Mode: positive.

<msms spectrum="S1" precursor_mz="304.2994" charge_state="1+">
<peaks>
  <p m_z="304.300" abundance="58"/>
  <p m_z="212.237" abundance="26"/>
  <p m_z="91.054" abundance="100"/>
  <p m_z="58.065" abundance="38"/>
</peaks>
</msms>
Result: Fragment formulas: 212.237 C14H30N+, 91.054 C7H7+, 58.065 C3H8N+. Benzododecinium, CCCCCCCCCCCC[N+](C)(C)Cc1ccccc1 or a close isomer (C21H38N, [M]+). Elutes at 10.7 min. CE 50.
Chance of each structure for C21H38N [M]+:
  Benzododecinium, CCCCCCCCCCCC[N+](C)(C)Cc1ccccc1, p=0.97
  other, p=0.03

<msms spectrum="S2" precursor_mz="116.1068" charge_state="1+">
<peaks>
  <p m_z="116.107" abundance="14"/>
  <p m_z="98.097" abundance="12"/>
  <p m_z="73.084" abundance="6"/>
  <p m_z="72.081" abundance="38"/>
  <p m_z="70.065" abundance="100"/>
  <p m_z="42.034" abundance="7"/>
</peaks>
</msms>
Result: The ion is C6H14NO+. Elutes at 10.7 min. CE 50.

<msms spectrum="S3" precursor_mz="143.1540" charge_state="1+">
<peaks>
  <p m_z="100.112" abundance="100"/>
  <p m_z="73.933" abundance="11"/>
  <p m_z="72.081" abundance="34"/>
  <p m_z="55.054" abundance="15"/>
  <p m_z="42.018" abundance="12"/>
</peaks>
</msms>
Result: The ion is C8H19N2+. Elutes at 10.7 min. CE 50.

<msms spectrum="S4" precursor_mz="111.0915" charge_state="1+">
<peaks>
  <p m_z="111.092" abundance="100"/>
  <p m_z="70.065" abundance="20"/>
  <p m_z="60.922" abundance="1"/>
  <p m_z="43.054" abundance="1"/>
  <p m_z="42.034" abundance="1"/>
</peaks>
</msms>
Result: The ion is C6H11N2+. Elutes at 10.7 min. CE 50.

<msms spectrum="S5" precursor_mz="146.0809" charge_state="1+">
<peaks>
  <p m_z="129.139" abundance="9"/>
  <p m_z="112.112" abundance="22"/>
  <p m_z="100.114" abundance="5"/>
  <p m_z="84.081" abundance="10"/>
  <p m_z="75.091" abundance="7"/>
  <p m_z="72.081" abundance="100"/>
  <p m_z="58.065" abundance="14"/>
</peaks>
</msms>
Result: Assigned ions: 84.081 C5H10N+, 72.081 C4H10N+, 58.065 C3H8N+. C6H12NO3+; most likely C6H11NO3 as [M+H]+. No structure assigned. Class: Carboxylic acids and derivatives. Elutes at 10.7 min. CE 50.

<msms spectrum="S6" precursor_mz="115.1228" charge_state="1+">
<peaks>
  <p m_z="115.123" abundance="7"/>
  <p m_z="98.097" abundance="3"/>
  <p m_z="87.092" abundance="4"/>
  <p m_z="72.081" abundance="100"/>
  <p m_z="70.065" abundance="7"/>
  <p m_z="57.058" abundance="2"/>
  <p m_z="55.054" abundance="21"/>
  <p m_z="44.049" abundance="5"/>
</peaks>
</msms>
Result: Peaks explained: 72.081 C4H10N+, 70.065 C4H8N+, 55.054 C4H7+. C6H15N2+; most likely C6H14N2 as [M+H]+. No structure assigned. Elutes at 10.7 min. CE 50.
Chance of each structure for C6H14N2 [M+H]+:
  2,4,5-trimethylimidazolidine, CC1NC(C)C(C)N1, p=0.05
  2-methyl-1,3-diazepane, CC1NCCCCN1, p=0.04
  N'-ethenylbutane-1,4-diamine, C=CNCCCCN, p=0.04
  2-(aziridin-1-yl)-2-methylpropan-1-amine, CC(C)(CN)N1CC1, p=0.03
  other, p=0.84

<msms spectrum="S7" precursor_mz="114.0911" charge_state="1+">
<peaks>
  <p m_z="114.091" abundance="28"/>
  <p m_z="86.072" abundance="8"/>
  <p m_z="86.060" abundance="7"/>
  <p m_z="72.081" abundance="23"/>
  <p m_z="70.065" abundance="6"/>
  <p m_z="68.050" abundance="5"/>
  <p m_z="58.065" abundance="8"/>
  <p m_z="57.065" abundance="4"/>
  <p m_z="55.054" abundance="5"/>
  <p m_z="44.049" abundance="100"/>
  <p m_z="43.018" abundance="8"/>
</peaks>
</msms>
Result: Fragment formulas: 72.081 C4H10N+, 44.049 C2H6N+. The ion is C6H12NO+. Elutes at 10.7 min. CE 50.

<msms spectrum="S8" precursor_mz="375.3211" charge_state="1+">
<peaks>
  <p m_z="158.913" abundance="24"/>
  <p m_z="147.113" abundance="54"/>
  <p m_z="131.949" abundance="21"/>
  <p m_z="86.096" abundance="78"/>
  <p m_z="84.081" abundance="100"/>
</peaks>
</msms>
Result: Assigned ions: 86.096 C5H12N+, 84.081 C5H10N+. The ion is C20H43N2O4+. Elutes at 10.7 min. CE 50.

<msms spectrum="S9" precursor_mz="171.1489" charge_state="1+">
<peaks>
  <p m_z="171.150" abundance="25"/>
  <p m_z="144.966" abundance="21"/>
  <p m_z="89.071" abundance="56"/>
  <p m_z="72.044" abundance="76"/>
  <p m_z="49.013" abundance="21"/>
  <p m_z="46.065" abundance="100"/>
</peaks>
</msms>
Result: C9H19N2O+; most likely C9H18N2O as [M+H]+. No structure assigned. Class: Organic carbonic acids and derivatives. Elutes at 10.7 min. CE 50.
Chance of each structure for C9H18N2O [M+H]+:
  3-Cyclohexyl-1,1-dimethylurea, CN(C)C(=O)NC1CCCCC1, p=0.09
  1-Cyclohexyl-3-ethylurea, CCNC(=O)NC1CCCCC1, p=0.04
  other, p=0.87

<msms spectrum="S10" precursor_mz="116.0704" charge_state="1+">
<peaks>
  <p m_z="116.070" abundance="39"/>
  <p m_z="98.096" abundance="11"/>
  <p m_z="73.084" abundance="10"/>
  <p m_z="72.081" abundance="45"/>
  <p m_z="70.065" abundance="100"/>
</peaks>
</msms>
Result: Best structure, with high confidence: Proline, O=C(O)C1CCCN1 (C5H9NO2, [M+H]+). Class: Carboxylic acids and derivatives. Elutes at 10.7 min. CE 50.
Chance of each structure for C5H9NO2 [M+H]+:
  Proline, O=C(O)C1CCCN1, p=0.94
  other, p=0.06

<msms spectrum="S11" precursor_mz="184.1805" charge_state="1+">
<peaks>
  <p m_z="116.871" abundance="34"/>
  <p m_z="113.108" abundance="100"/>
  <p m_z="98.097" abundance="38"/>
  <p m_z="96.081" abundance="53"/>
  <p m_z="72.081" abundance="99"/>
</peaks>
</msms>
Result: Fragments: 113.108 C6H13N2+, 72.081 C4H10N+. C10H22N3+; most likely C10H21N3 as [M+H]+. No structure assigned. Elutes at 10.7 min. CE 50.
Chance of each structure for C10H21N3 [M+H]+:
  N'-(3,4,5,6-tetrahydro-2H-azepin-7-yl)butane-1,4-diamine, NCCCCNC1=NCCCCC1, p=0.18
  other, p=0.82

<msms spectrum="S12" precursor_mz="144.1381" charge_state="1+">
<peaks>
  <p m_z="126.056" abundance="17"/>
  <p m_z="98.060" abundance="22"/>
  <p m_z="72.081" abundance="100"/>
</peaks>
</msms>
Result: The ion is C8H18NO+. Elutes at 10.7 min. CE 50.

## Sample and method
Organism: Homo sapiens (uninfected)
MS platform: Thermo Orbitrap Exploris 240
This injection: health: uninfected; treatment: vehicle (DMSO); time: 12 h; material: red blood cells; chromatography: HILIC; Atlantis Premier BEH Z-HILIC (100 x 2.1mm, 1.7um)
Data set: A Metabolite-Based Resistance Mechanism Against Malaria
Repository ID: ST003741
